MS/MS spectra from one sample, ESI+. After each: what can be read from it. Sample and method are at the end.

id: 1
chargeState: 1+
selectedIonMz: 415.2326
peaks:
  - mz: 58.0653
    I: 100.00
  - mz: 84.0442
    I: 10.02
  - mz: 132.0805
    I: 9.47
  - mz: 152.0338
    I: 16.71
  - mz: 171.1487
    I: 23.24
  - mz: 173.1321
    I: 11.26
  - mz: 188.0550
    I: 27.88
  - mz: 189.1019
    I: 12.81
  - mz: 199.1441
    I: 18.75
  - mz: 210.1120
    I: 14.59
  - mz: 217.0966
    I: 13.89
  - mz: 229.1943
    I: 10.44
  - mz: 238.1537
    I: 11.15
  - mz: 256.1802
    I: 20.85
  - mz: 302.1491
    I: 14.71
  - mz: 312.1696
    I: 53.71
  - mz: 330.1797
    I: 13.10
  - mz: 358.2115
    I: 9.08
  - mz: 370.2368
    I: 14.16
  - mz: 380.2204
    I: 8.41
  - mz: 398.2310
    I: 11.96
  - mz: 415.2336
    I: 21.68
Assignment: [M+H]+ of C22H30N4O4: Tentoxin, CC(C)CC1NC(=O)C(C)N(C)C(=O)CNC(=O)C(=Cc2ccccc2)N(C)C1=O, or an isomer much like it. Retention time: 4.9 min.
Peak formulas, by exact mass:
58.0653 = C3H8N+
84.0442 = C4H6NO+
132.0805 = C9H10N+
152.0338 = C7H6NO3+
171.1487 = C9H19N2O+
173.1321 = C13H17+
189.1019 = C11H13N2O+
199.1441 = C10H19N2O2+
210.1120 = C11H16NO3+
217.0966 = C12H13N2O2+ (loss of C10H18N2O2)
229.1943 = C17H25+ (loss of C5H6N4O4)
238.1537 = C12H20N3O2+ (loss of C10H11NO2)
256.1802 = C16H22N3+ (loss of C6H9NO4)
302.1491 = C16H20N3O3+ (loss of C6H11NO)
312.1696 = C18H22N3O2+ (loss of C4H9NO2)
330.1797 = C18H24N3O3+ (loss of C4H7NO)
358.2115 = C20H28N3O3+ (loss of C2H3NO)
370.2368 = C21H30N4O2+•
398.2310 = C22H30N4O3+•
415.2336 = C22H31N4O4+ (precursor)
Ranked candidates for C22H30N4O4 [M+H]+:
0.37 Tentoxin, CC(C)CC1NC(=O)C(C)N(C)C(=O)CNC(=O)C(=Cc2ccccc2)N(C)C1=O
0.03 CC(C)CC1NC(=O)C(=Cc2ccccc2)N(C)C(=O)CNC(=O)C(C)N(C)C1=O
0.03 CCCCC1NC(=O)C(C)N(C)C(=O)CNC(=O)C(=Cc2ccccc2)N(C)C1=O
0.03 CCC(C)C1NC(=O)C(C)N(C)C(=O)CNC(=O)C(=Cc2ccccc2)N(C)C1=O (in silico)
0.54 other

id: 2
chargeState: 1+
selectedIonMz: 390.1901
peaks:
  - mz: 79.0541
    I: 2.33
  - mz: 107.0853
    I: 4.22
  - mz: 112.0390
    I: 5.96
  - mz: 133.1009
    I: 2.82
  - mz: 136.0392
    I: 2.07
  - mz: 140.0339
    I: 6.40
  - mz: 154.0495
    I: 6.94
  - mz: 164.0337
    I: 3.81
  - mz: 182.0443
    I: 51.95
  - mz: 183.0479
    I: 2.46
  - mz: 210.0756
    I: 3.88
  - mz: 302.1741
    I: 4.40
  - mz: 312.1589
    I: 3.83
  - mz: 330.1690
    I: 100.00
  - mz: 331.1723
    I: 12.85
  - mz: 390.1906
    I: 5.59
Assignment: Ion C21H28NO6+, likely [M+H]+ of C21H27NO6; structure open. Retention time: 4.9 min.
Peak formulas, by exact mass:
107.0853 = C8H11+
112.0390 = C5H6NO2+
140.0339 = C6H6NO3+
154.0495 = C7H8NO3+
182.0443 = C8H8NO4+
302.1741 = C18H24NO3+ (loss of C3H4O3)
330.1690 = C19H24NO4+ (loss of C2H4O2)
390.1906 = C21H28NO6+ (precursor)

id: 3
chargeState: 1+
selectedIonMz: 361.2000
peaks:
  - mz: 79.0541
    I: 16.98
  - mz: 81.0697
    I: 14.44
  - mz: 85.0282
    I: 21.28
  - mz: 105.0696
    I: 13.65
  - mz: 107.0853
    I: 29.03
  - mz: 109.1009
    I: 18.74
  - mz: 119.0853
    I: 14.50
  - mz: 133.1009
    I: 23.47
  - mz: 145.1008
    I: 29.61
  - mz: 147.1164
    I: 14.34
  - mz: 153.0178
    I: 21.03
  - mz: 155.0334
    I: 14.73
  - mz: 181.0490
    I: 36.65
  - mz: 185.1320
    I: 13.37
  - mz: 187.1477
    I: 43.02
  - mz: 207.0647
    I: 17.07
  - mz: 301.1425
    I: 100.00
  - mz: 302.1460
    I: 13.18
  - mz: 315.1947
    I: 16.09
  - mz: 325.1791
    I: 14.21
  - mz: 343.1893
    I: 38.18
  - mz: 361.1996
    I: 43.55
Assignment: Composition C21H29O5+; not identified further. Retention time: 4.9 min.
Peak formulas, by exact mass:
79.0541 = C6H7+
81.0697 = C6H9+
85.0282 = C4H5O2+
105.0696 = C8H9+
107.0853 = C8H11+
109.1009 = C8H13+
119.0853 = C9H11+
133.1009 = C10H13+
145.1008 = C11H13+
147.1164 = C11H15+
153.0178 = C7H5O4+
155.0334 = C7H7O4+
181.0490 = C9H9O4+ (loss of C12H20O)
185.1320 = C14H17+ (loss of C7H12O5)
187.1477 = C14H19+ (loss of C7H10O5)
207.0647 = C11H11O4+ (loss of C10H18O)
301.1425 = C18H21O4+ (loss of C3H8O)
315.1947 = C20H27O3+ (loss of CH2O2)
325.1791 = C21H25O3+ (loss of 2 H2O)
343.1893 = C21H27O4+ (loss of H2O)
361.1996 = C21H29O5+ (precursor)

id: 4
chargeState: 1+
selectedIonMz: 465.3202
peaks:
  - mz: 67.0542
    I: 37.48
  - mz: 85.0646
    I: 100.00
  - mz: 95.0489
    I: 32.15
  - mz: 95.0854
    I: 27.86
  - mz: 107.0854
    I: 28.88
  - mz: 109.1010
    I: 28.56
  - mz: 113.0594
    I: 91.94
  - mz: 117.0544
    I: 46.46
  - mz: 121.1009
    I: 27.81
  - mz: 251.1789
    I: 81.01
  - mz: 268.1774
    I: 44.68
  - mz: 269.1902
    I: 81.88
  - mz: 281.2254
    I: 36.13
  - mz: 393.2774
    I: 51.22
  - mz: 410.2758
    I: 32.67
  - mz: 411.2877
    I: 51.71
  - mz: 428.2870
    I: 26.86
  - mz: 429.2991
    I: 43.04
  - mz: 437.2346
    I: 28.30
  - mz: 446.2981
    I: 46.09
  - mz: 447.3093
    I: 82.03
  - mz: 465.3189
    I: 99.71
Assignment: Composition C27H45O6+; not identified further. Retention time: 4.9 min.
Peak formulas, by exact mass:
67.0542 = C5H7+
85.0646 = C5H9O+
95.0489 = C6H7O+
95.0854 = C7H11+
107.0854 = C8H11+
109.1010 = C8H13+
113.0594 = C6H9O2+
117.0544 = C5H9O3+
121.1009 = C9H13+
251.1789 = C19H23+
393.2774 = C27H37O2+ (loss of H8O4)
411.2877 = C27H39O3+ (loss of 3 H2O)
429.2991 = C27H41O4+ (loss of 2 H2O)
447.3093 = C27H43O5+ (loss of H2O)
465.3189 = C27H45O6+ (precursor)

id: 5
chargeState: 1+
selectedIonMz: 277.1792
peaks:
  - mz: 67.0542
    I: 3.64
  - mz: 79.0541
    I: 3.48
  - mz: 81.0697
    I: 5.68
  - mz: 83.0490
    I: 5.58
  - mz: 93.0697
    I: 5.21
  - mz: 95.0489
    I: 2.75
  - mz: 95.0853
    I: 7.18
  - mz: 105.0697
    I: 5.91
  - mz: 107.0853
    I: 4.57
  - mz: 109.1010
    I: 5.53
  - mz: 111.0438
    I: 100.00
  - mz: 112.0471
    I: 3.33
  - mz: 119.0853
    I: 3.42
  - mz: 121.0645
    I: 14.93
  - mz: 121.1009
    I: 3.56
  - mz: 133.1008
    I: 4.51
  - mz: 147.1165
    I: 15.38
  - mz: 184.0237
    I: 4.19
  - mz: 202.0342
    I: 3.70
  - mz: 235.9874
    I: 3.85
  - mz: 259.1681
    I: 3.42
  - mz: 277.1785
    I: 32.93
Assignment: Composition C17H25O3+; not identified further. Retention time: 4.9 min.
Peak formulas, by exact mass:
81.0697 = C6H9+ (loss of C11H16O3)
83.0490 = C5H7O+ (loss of C12H18O2)
93.0697 = C7H9+ (loss of C10H16O3)
95.0853 = C7H11+ (loss of C10H14O3)
105.0697 = C8H9+ (loss of C9H16O3)
107.0853 = C8H11+ (loss of C9H14O3)
109.1010 = C8H13+ (loss of C9H12O3)
111.0438 = C6H7O2+ (loss of C11H18O)
121.0645 = C8H9O+ (loss of C9H16O2)
133.1008 = C10H13+ (loss of C7H12O3)
147.1165 = C11H15+ (loss of C6H10O3)
277.1785 = C17H25O3+ (precursor)

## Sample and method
Organism or sample type: Alternaria
MS platform: Q Exactive
Preparation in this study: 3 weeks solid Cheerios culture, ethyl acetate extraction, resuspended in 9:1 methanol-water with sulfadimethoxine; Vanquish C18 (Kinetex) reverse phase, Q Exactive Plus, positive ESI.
Material: fungal culture extract
Time: 3 weeks
Method: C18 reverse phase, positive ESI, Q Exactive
Extract: ethyl acetate
Data set: Chemical and Genetic Fungal Diversity
MassIVE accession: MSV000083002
